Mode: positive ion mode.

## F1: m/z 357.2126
(70.0649,121) C4H8N+
(110.0708,80) C5H8N3+
(115.0875,145)
(121.0644,999) C8H9O+
(122.0666,50)
(129.1022,89) C6H13N2O+
(132.1014,142) C6H14NO2+
(138.0922,217)
(175.1193,36)
(180.1024,495) C10H14NO2+ (loss of C6H15N3O3)
(197.1281,202) C10H17N2O2+ (loss of C6H12N2O3)
(198.1214,103)
(226.1201,137)
(242.1506,373)
(243.1335,256) C11H19N2O4+ (loss of C5H10N2O)
(244.1396,55)
(260.1647,56)
(357.2137,39) C16H29N4O5+ precursor
What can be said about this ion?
The ion is C16H29N4O5+. This ion alone may not settle the call. (p = 0.96). Eluted at 103 s.

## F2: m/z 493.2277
(120.0808,296)
(130.0514,79)
(148.0579,200)
(176.1087,82)
(213.0856,63)
(217.1335,999) C13H17N2O+
(218.1354,167)
(221.1285,196) C12H17N2O2+
(222.1331,50)
(231.0957,128)
(245.1273,391) C14H17N2O2+
(246.1283,112)
(249.1089,446)
(250.1098,53)
(259.0926,97) C10H15N2O6+
(346.1738,125) C15H26N2O7+•
(347.1817,55) C15H27N2O7+ (loss of C8H6N2O)
(378.1650,160) C18H24N3O6+ (loss of C5H9NO2)
(379.1734,53)
(396.1744,127)
(475.2198,79) C23H31N4O7+ (loss of H2O)
(493.2284,121) C23H33N4O8+ precursor
What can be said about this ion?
C23H33N4O8+; most likely C23H32N4O8 as [M+H]+. No structure assigned. (p = 1.00). Eluted at 106 s.
Structure candidates for C23H32N4O8 [M+H]+, most likely first: CC(O)C(NC(=O)C(Cc1ccccc1)NC(=O)C1CCCN1)C(=O)NC(CCC(=O)O)C(=O)O (in silico) 20%; other 80%

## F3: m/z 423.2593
(70.0659,74) C4H8N+
(86.0958,70) C5H12N+
(116.0704,144) C5H10NO2+
(131.1182,79) C6H15N2O+
(136.0748,96) C8H10NO+
(182.0814,56) C9H12NO3+
(183.1497,191) C10H19N2O+
(197.1278,34)
(211.1435,56) C11H19N2O2+
(213.1227,999) C10H17N2O3+
(214.1256,87)
(215.1380,43) C10H19N2O3+
(247.1118,41) C18H15O+ (loss of C3H20N4O4)
(292.1295,94) C14H18N3O4+ (loss of C7H17NO)
(293.1095,60)
(326.1331,38)
What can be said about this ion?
C21H35N4O5+; most likely C21H34N4O5 as [M+H]+. No structure assigned. (p = 0.95). Eluted at 173 s.
Structure candidates for C21H34N4O5 [M+H]+, most likely first: CCC(C)C(NC(=O)C1CCCN1)C(=O)N1CCCC1C(=O)N1CCCC1C(=O)O (in silico) 8%; CC(C)CC(NC(=O)C1CCCN1)C(=O)N1CCCC1C(=O)N1CCCC1C(=O)O (in silico) 4%; other 88%

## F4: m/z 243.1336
(70.0648,35) C4H8N+ (loss of C7H11NO4)
(84.0449,999) C4H6NO+ (loss of C7H13NO3)
(86.0965,679) C5H12N+ (loss of C6H7NO4)
(87.1000,40)
(110.0715,50)
(132.1014,267) C6H14NO2+ (loss of C5H5NO2)
(197.1288,130) C10H17N2O2+ (loss of CH2O2)
Which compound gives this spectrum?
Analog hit: Pyroglutamylvaline | CC(C)C(NC(=O)C1CCC(=O)N1)C(=O)O | [M+H]+ | delta +14.0157 | +CH2. 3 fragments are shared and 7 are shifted. Formula C11H18N2O4, [M+H]+. Likely change: one more CH2 (methylated form or homolog). The formula is firmer than the structure. Eluted at 177 s.

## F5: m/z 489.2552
(70.0670,54)
(84.0446,49) C4H6NO+
(86.0972,98) C5H12N+
(102.0555,157) C4H8NO2+
(129.0651,254) C5H9N2O2+
(147.0764,108) C5H11N2O3+
(148.0604,241) C5H10NO4+
(170.1166,32)
(185.1674,34)
(197.1279,233) C10H17N2O2+
(212.1021,32)
(215.1387,999) C10H19N2O3+
(216.1406,115)
(225.1210,82)
(229.1536,516) C11H21N2O3+
(230.1585,95)
(240.0968,45) C10H14N3O4+
(241.0823,43) C10H13N2O5+
(243.1326,273)
(247.1282,305) C10H19N2O5+
(248.1311,50)
(258.1076,45) C10H16N3O5+
What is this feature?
The ion is C21H37N4O9+. (p = 0.96). Eluted at 92 s.

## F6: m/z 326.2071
(70.0661,290)
(98.0612,61)
(126.0548,39)
(183.1490,110) C10H19N2O+ (loss of C6H9NO3)
(213.1218,44)
(229.1540,999) C11H21N2O3+ (loss of C5H7NO)
(230.1568,88)
(244.1656,33)
(326.2077,120) C16H28N3O4+ precursor
Identity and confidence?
C16H28N3O4+; most likely C16H27N3O4 as [M+H]+. No structure assigned. (p = 0.99). Eluted at 119 s.
Structure candidates for C16H27N3O4 [M+H]+, most likely first: Pro-Pro-Ile, CCC(C)C(NC(=O)C1CCCN1C(=O)C1CCCN1)C(=O)O 25%; Pro-Pro-Leu, CC(C)CC(NC(=O)C1CCCN1C(=O)C1CCCN1)C(=O)O 3%; other 72%

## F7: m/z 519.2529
(110.0718,40) C5H8N3+
(127.0857,35) C6H11N2O+
(155.0828,53)
(211.1488,29) C16H19+
(230.1131,48) C9H16N3O4+
(252.0944,52)
(262.1496,77)
(290.1483,42)
(308.1586,63)
(359.2046,47)
(387.2009,27)
(404.2281,86) C20H30N5O4+ (loss of C2H6NNaO3)
(405.2116,275)
(406.2122,57)
(414.2450,31)
(430.2422,692) C20H33N5NaO4+ (loss of C2H3NO3)
(431.2481,176)
(475.2598,37)
(502.2268,463) C22H33N5NaO7+ (loss of NH3)
(503.2327,155)
(504.2297,28)
(519.2540,999) C22H36N6NaO7+ precursor
Best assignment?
C22H36N6NaO7+; most likely C22H36N6O7 as [M+Na]+. No structure assigned. (p = 0.95). Eluted at 144 s.
Structure candidates for C22H36N6O7 [M+Na]+, most likely first: CCC(C)C(NC(=O)C1CCCN1C(=O)CN)C(=O)N1CCCC1C(=O)NC(CC(N)=O)C(=O)O 8%; CC(C)CC(NC(=O)C1CCCN1C(=O)CN)C(=O)N1CCCC1C(=O)NC(CC(N)=O)C(=O)O (in silico) 3%; other 89%

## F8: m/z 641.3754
(84.0799,55) C5H10N+
(110.0716,285) C5H8N3+
(129.1016,52) C6H13N2O+
(221.1393,293)
(224.1752,99) C12H22N3O+
(233.1418,55)
(235.1183,146)
(251.1498,170) C12H19N4O2+
(263.1385,417) C14H19N2O3+
(279.1447,229) C13H19N4O3+
(351.2492,197)
(352.2490,54)
(361.2347,291) C18H29N6O2+
(362.2305,66)
(364.1752,79)
(379.2451,932) C18H31N6O3+
(380.2480,208)
(382.1860,269) C20H24N5O3+
(383.1921,50)
(400.1970,365) C20H26N5O4+
(401.1988,93)
(641.3758,999) C32H49N8O6+ precursor
Best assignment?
C32H49N8O6+; most likely C32H48N8O6 as [M+H]+. No structure assigned. (p = 0.90). Eluted at 165 s.
Structure candidates for C32H48N8O6 [M+H]+, most likely first: CCC(C)C(NC(=O)C(N)CCCCN)C(=O)NC(Cc1cnc[nH]1)C(=O)N1CCCC1C(=O)NC(Cc1ccccc1)C(=O)O 21%; other 79%

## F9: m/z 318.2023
(72.0816,102) C4H10N+
(86.0963,43) C5H12N+
(114.0915,124) C6H12NO+
(159.1123,999) C7H15N2O2+ (loss of C7H13NO3)
(160.1150,89)
(187.1066,48) C8H15N2O3+ (loss of C6H13NO2)
Annotation?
C14H28N3O5+; most likely C14H27N3O5 as [M+H]+. No structure assigned. (p = 0.99). Eluted at 147 s.
Structure candidates for C14H27N3O5 [M+H]+, most likely first: Ser-Val-Leu, CC(C)CC(NC(=O)C(NC(=O)C(N)CO)C(C)C)C(=O)O 15%; Ser-Val-Ile, CCC(C)C(NC(=O)C(NC(=O)C(N)CO)C(C)C)C(=O)O 12%; other 73%

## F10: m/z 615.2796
(129.1020,108) C6H13N2O+
(150.0614,75)
(181.0971,46) C9H13N2O2+
(209.0924,41) C10H13N2O3+
(222.1235,43) C11H16N3O2+
(240.1360,129)
(247.1105,999)
(248.1134,124)
(249.1058,59) C13H17N2OS+
(286.1387,50) C12H20N3O5+
(351.1678,121)
(358.1434,33)
(369.1763,208) C16H25N4O6+
(370.1751,40)
(466.2285,45) C21H32N5O7+ (loss of C5H11NO2S)
(615.2804,373) C26H43N6O9S+ precursor
What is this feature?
C26H43N6O9S+; most likely C26H42N6O9S as [M+H]+. No structure assigned. Likely class: Polypeptides. (p = 0.94). Eluted at 100 s.
Structure candidates for C26H42N6O9S [M+H]+, most likely first: CSCCC(NC(=O)C1CCCN1C(=O)C(CCC(=O)O)NC(=O)C(CCCCN)NC(=O)C1CCC(=O)N1)C(=O)O (in silico) 23%; other 77%

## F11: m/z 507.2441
(70.0646,75) C4H8N+
(72.0821,59)
(136.0751,692) C8H10NO+
(137.0814,128)
(147.0415,73)
(148.0590,132)
(169.1333,833) C9H17N2O+
(170.1373,106)
(197.1269,611)
(198.1305,169)
(217.1182,175) C9H17N2O4+
(226.1200,69)
(233.1287,496) C13H17N2O2+
(234.1291,75)
(247.1282,639) C10H19N2O5+
(248.1269,73)
(261.1236,489) C14H17N2O3+
(314.1695,333) C14H24N3O5+ (loss of C10H11NO3)
(344.1804,999) C15H26N3O6+ (loss of C9H9NO2)
(345.1842,203)
(360.1884,124) C16H28N2O7+•
(507.2456,488) C24H35N4O8+ precursor
What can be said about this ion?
C24H35N4O8+; most likely C24H34N4O8 as [M+H]+. No structure assigned. Likely class: Polypeptides. (p = 0.95). Eluted at 149 s.
Structure candidates for C24H34N4O8 [M+H]+, most likely first: CC(C)C(NC(=O)C1CCCN1C(=O)C(N)Cc1ccc(O)cc1)C(=O)NC(CCC(=O)O)C(=O)O (in silico) 16%; other 84%

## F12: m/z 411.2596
(70.0660,160)
(169.1332,385) C9H17N2O+
(170.1360,39)
(197.1282,60) C10H17N2O2+
(215.1384,999) C10H19N2O3+ (loss of C10H16N2O2)
(216.1417,118)
(247.1108,39)
What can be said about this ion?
C20H35N4O5+; most likely C20H34N4O5 as [M+H]+. No structure assigned. (p = 0.99). Eluted at 176 s.
Structure candidates for C20H34N4O5 [M+H]+, most likely first: CC(C)C(NC(=O)C1CCCN1C(=O)C(NC(=O)C1CCCN1)C(C)C)C(=O)O (in silico) 17%; CC(C)C(NC(=O)C1CCCN1)C(=O)OC(=O)C(NC(=O)C1CCCN1)C(C)C 4%; other 79%

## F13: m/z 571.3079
(133.0609,47) C4H9N2O3+
(197.1281,47) C10H17N2O2+
(213.0867,95) C9H13N2O4+
(215.1385,362) C10H19N2O3+
(216.1413,42)
(230.1129,999) C9H16N3O4+
(231.1156,114)
(243.1332,232) C11H19N2O4+
(244.1368,36)
(329.1809,64)
Which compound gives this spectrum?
C25H43N6O9+; most likely C25H42N6O9 as [M+H]+. No structure assigned. Likely class: Polypeptides. (p = 0.99). Eluted at 176 s.
Structure candidates for C25H42N6O9 [M+H]+, most likely first: CCC(C)C(NC(=O)C(N)CCC(=O)O)C(=O)NC(C(=O)N1CCCC1C(=O)NC(CC(N)=O)C(=O)O)C(C)C 49%; other 51%

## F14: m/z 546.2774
(86.0969,390) C5H12N+
(115.0864,109) C5H11N2O+
(143.1161,140)
(148.0598,237) C5H10NO4+
(159.0760,285) C6H11N2O3+
(185.1668,182)
(187.0713,794) C7H11N2O4+
(198.1229,211) C9H16N3O2+
(213.1591,119) C11H21N2O2+
(226.1172,524)
(227.1196,110)
(247.1273,412)
(258.1080,353) C10H16N3O5+
(259.0928,414) C10H15N2O6+
(272.1592,182) C12H22N3O4+
(276.1168,212)
(300.1547,567) C13H22N3O5+
(301.1562,126)
(356.1473,197) C17H24O8+•
(373.1713,999) C15H25N4O7+ (loss of C8H15NO3)
(374.1728,325)
(399.2271,87)
Which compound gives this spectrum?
C23H40N5O10+; most likely C23H39N5O10 as [M+H]+. No structure assigned. (p = 0.93). Eluted at 132 s.

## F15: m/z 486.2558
(70.0658,55) C4H8N+
(84.0450,58) C4H6NO+
(102.0553,72) C4H8NO2+
(129.0663,333) C5H9N2O2+
(132.1033,41)
(147.0764,192) C5H11N2O3+
(167.0826,49)
(181.0969,34)
(183.1481,54) C10H19N2O+
(195.0778,60)
(209.0911,34)
(212.1027,33)
(223.0714,45) C10H11N2O4+
(229.1543,999) C11H21N2O3+
(230.1150,40)
(230.1571,150)
(240.0988,115) C12H16O5+•
(241.0819,70) C10H13N2O5+
(244.1681,47)
(258.1084,116) C10H16N3O5+
Annotation?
The ion is C21H36N5O8+. (p = 0.97). Eluted at 88 s.

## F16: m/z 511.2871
(70.0666,46)
(127.0863,182) C6H11N2O+
(130.0489,52) C5H8NO3+
(147.0764,265) C5H11N2O3+
(155.0816,411) C7H11N2O2+
(217.1193,38)
(227.1012,91)
(240.1705,33)
(244.1291,999) C10H18N3O4+
(245.1329,148)
(314.1723,44)
(511.2866,31) C23H39N6O7+ precursor
Best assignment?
C23H39N6O7+; most likely C23H38N6O7 as [M+H]+. No structure assigned. (p = 0.91). Eluted at 165 s.
Structure candidates for C23H38N6O7 [M+H]+, most likely first: CC(C)CC(NC(=O)C1CCCN1C(=O)CN)C(=O)N1CCCC1C(=O)NC(CCC(N)=O)C(=O)O (in silico) 15%; other 85%

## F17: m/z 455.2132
(70.0652,71) C4H8N+
(84.0445,53) C4H6NO+
(129.0994,33)
(167.0798,69)
(169.1339,100) C9H17N2O+
(195.0769,60) C9H11N2O3+
(213.0866,66) C9H13N2O4+
(213.1203,34)
(215.1383,999) C10H19N2O3+
(216.1416,121)
(229.1555,50)
(241.0825,42) C10H13N2O5+
What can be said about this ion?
The ion is C20H31N4O8+. (p = 0.96). Eluted at 155 s.

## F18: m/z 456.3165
(70.0642,45) C4H8N+
(84.0819,39)
(129.1022,295) C6H13N2O+
(147.0756,37)
(183.1477,114)
(211.1438,47) C11H19N2O2+
(213.1244,85)
(229.1543,999) C11H21N2O3+
(230.1576,107)
(339.2043,30)
(343.2010,36)
(456.3131,70) C22H42N5O5+ precursor
Which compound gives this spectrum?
C22H42N5O5+; most likely C22H41N5O5 as [M+H]+. No structure assigned. (p = 0.95). Eluted at 149 s.
Structure candidates for C22H41N5O5 [M+H]+, most likely first: CC(C)CC(NC(=O)C1CCCN1C(=O)C(NC(=O)C(N)CCCCN)C(C)C)C(=O)O (in silico) 7%; CCC(C)C(NC(=O)C1CCCN1C(=O)C(NC(=O)C(N)CCCCN)C(C)C)C(=O)O (in silico) 5%; other 88%

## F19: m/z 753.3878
(101.0696,6)
(175.1176,38)
(183.1481,24)
(211.1465,10)
(230.1137,6)
(241.0772,6) C14H10FN2O+
(245.1149,8)
(271.1726,6) C7H23N6O5+
(341.1503,6)
(368.2289,82)
(369.1407,44)
(369.2296,18)
(370.1398,8)
(385.2583,14) C22H33N4O2+
(392.1819,14)
(466.1878,8)
(478.2798,8) C27H36N5O3+
(513.3156,27)
(514.3204,10)
(534.2659,6)
(622.0283,7)
(753.3885,999) C41H50FN8O5+ precursor
Annotation?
Best formula C41H49FN8O5 as [M+H]+; not identified further. Eluted at 152 s.

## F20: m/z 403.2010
(70.0660,57) C4H8N+
(127.0870,764) C6H11N2O+
(128.0889,73)
(155.0811,999) C7H11N2O2+
(156.0845,80)
(169.1337,123) C9H17N2O+
(197.1315,31)
(226.1549,83) C11H20N3O2+ (loss of C6H11NO3S)
(249.1282,38)
(254.1502,64) C12H20N3O3+ (loss of C5H11NO2S)
What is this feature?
C17H31N4O5S+; most likely C17H30N4O5S as [M+H]+. No structure assigned. Likely class: Polypeptides. (p = 0.99). Eluted at 116 s.
Structure candidates for C17H30N4O5S [M+H]+, most likely first: CSCCC(NC(=O)C(NC(=O)C1CCCN1C(=O)CN)C(C)C)C(=O)O (in silico) 20%; other 80%

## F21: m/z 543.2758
(70.0673,163)
(86.0972,337) C5H12N+
(115.0863,123) C5H11N2O+
(148.0607,193)
(159.0767,255) C6H11N2O3+
(185.1639,223) C10H21N2O+
(187.0704,515) C7H11N2O4+
(198.1246,170)
(213.1227,242) C10H17N2O3+
(226.1192,596) C10H16N3O3+
(245.1133,721)
(247.1299,317) C11H15N6O+
(258.1081,189) C10H16N3O5+
(259.0932,306) C11H11N6O2+
(272.1601,161) C12H22N3O4+
(276.1165,317) C8H16N6O5+•
(300.1563,468) C15H24O6+•
(342.1662,844) C15H24N3O6+
(343.1671,195)
(356.1434,241)
(373.1725,999)
(374.1734,293)
What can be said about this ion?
C23H39N6O9+; most likely C23H38N6O9 as [M+H]+. No structure assigned. (p = 0.91). Eluted at 129 s.

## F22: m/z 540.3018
(70.0672,65)
(171.1474,38)
(195.1125,54) C10H15N2O2+
(199.1424,35)
(213.1214,108) C8H15N5O2+•
(245.1122,878) C10H17N2O5+
(246.1168,78)
(314.1707,31)
(342.1660,999) C15H24N3O6+ (loss of C10H18N2O2)
(343.1695,200)
(344.1752,37)
(538.3494,38)
Annotation?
C25H42N5O8+; most likely C25H41N5O8 as [M+H]+. No structure assigned. Likely class: Polypeptides. (p = 0.99). Eluted at 125 s.
Structure candidates for C25H41N5O8 [M+H]+, most likely first: CC(C)C(N)C(=O)NC(C(=O)N1CCCC1C(=O)N1CCCC1C(=O)NC(CCC(=O)O)C(=O)O)C(C)C (in silico) 14%; other 86%

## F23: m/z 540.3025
(70.0658,90) C4H8N+
(118.0863,141) C5H12NO2+
(169.1334,999) C9H17N2O+
(170.1362,97)
(181.0974,171) C9H13N2O2+
(197.1279,799) C10H17N2O2+
(198.1309,113)
(199.1106,35)
(209.0913,253) C10H13N2O3+
(215.1380,934) C10H19N2O3+
(216.1409,125)
(229.1158,57)
(230.1131,38)
(256.1287,63) C11H18N3O4+
(273.1552,68) C11H21N4O4+
(279.0905,71) C20H11N2+
(298.1773,45)
(308.1615,50)
(326.1701,746) C15H24N3O5+
(327.1743,146)
(344.1815,101) C15H26N3O6+ (loss of C10H16N2O2)
(540.3008,189) C25H42N5O8+ precursor
Which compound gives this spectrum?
C25H42N5O8+; most likely C25H41N5O8 as [M+H]+. No structure assigned. (p = 0.99). Eluted at 178 s.
Structure candidates for C25H41N5O8 [M+H]+, most likely first: CC(C)C(NC(=O)C1CCCN1C(=O)C(CCC(=O)O)NC(=O)C(NC(=O)C1CCCN1)C(C)C)C(=O)O (in silico) 10%; other 90%

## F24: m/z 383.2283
(70.0661,182)
(127.0863,553) C6H11N2O+
(128.0894,39)
(155.0812,652) C7H11N2O2+
(156.0840,47)
(183.1487,65) C10H19N2O+
(229.1542,999) C11H21N2O3+ (loss of C7H10N2O2)
(230.1567,112)
(240.1696,37)
(269.1500,40)
(270.1462,31)
(286.1755,332) C13H24N3O4+ (loss of C5H7NO)
(287.1790,45)
(383.2281,95) C18H31N4O5+ precursor
Annotation?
C18H31N4O5+; most likely C18H30N4O5 as [M+H]+. No structure assigned. Likely class: Polypeptides. (p = 0.99). Eluted at 158 s.
Structure candidates for C18H30N4O5 [M+H]+, most likely first: CCC(C)C(NC(=O)C1CCCN1C(=O)CNC(=O)C1CCCN1)C(=O)O (in silico) 9%; CC(C)CC(NC(=O)C1CCCN1C(=O)CNC(=O)C1CCCN1)C(=O)O (in silico) 5%; other 86%

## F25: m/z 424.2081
(86.0967,113) C5H12N+
(119.0480,45)
(136.0751,999) C8H10NO+
(137.0797,93)
(148.0579,61)
(217.1170,56)
(249.1596,202) C14H21N2O2+ (loss of C6H9NO5)
(250.1628,31)
(261.1423,70)
(314.1755,65) C19H24NO3+ (loss of CH6N2O4)
What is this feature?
C20H30N3O7+; most likely C20H29N3O7 as [M+H]+. No structure assigned. (p = 0.99). Eluted at 88 s.
Structure candidates for C20H29N3O7 [M+H]+, most likely first: Tyr-Leu-Glu, CC(C)CC(NC(=O)C(N)Cc1ccc(O)cc1)C(=O)NC(CCC(=O)O)C(=O)O 49%; Tyr-Ile-Glu, CCC(C)C(NC(=O)C(N)Cc1ccc(O)cc1)C(=O)NC(CCC(=O)O)C(=O)O 5%; other 46%

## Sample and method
Source given for the study: food metagenome
Mass spectrometer: maXis
Sample metadata: extract: ethanol-water (19:1); method: C18 reverse phase UHPLC, ESI positive, Bruker maXis impact HD; material: Cheese_cow_semi_hard_or_soft; setting: solid material, frozen
Study: GFOP - Food - Beverage - Data set 1
Tags: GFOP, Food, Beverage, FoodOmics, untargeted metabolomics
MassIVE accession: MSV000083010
